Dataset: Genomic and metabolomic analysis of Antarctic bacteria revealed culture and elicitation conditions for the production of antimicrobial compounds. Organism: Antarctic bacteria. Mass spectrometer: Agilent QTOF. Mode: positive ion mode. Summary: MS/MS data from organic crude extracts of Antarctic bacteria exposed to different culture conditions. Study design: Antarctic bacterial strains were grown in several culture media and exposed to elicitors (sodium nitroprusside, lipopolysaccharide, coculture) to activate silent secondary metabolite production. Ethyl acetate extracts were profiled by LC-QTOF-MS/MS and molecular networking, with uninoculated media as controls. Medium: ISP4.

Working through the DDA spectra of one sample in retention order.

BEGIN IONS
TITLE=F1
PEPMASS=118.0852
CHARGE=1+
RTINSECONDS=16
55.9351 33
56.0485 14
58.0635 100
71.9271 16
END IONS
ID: Ion formula C5H12NO2+; adduct and structure open. Class: Carboxylic acids and derivatives. Confidence 0.97.
Annotated peaks: m/z 56.0485 C3H6N+ (loss of C2H6O2); m/z 58.0635 C3H8N+ (loss of C2H4O2)

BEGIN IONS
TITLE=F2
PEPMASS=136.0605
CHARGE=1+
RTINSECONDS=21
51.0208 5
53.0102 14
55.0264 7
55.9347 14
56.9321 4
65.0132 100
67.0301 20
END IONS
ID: Ion formula C5H6N5+; adduct and structure open. Confidence 1.00.
Annotated peaks: m/z 65.0132 C3HN2+ (loss of C2H5N3); m/z 67.0301 C3H3N2+ (loss of C2H3N3)

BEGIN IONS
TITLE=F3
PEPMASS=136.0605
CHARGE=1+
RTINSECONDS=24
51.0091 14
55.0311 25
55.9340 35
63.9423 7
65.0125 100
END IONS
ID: Ion formula C5H6N5+; adduct and structure open. Confidence 0.95.
Annotated peaks: m/z 65.0125 C3HN2+ (loss of C2H5N3)

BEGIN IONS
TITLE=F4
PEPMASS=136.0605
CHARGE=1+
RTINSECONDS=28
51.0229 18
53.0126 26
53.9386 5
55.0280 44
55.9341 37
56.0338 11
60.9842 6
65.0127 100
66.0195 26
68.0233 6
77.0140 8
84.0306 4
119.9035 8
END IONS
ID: Ion formula C5H6N5+; adduct and structure open. Confidence 1.00.
Annotated peaks: m/z 53.0126 C2HN2+ (loss of C3H5N3); m/z 55.0280 C2H3N2+ (loss of C3H3N3); m/z 65.0127 C3HN2+ (loss of C2H5N3); m/z 77.0140 C4HN2+ (loss of CH5N3)

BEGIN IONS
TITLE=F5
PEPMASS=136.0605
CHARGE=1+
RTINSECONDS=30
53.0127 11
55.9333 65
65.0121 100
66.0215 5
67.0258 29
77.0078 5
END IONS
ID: Ion formula C5H6N5+; adduct and structure open. Confidence 1.00.
Annotated peaks: m/z 53.0127 C2HN2+ (loss of C3H5N3); m/z 65.0121 C3HN2+ (loss of C2H5N3)

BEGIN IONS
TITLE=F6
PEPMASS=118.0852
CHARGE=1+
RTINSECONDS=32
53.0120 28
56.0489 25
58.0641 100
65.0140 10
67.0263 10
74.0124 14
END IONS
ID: Ion formula C5H12NO2+; adduct and structure open. Confidence 0.97.
Annotated peaks: m/z 56.0489 C3H6N+ (loss of C2H6O2); m/z 58.0641 C3H8N+ (loss of C2H4O2)

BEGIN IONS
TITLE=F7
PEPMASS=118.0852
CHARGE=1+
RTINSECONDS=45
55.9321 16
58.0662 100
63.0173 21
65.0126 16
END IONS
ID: Ion formula C5H12NO2+; adduct and structure open. Confidence 0.93.
Annotated peaks: m/z 58.0662 C3H8N+ (loss of C2H4O2)

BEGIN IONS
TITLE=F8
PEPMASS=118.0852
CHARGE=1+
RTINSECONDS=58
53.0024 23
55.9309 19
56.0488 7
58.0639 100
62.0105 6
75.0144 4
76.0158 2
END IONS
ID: Ion formula C5H12NO2+; adduct and structure open. Confidence 0.92.
Annotated peaks: m/z 53.0024 C3HO+ (loss of C2H11NO); m/z 56.0488 C3H6N+ (loss of C2H6O2); m/z 58.0639 C3H8N+ (loss of C2H4O2)
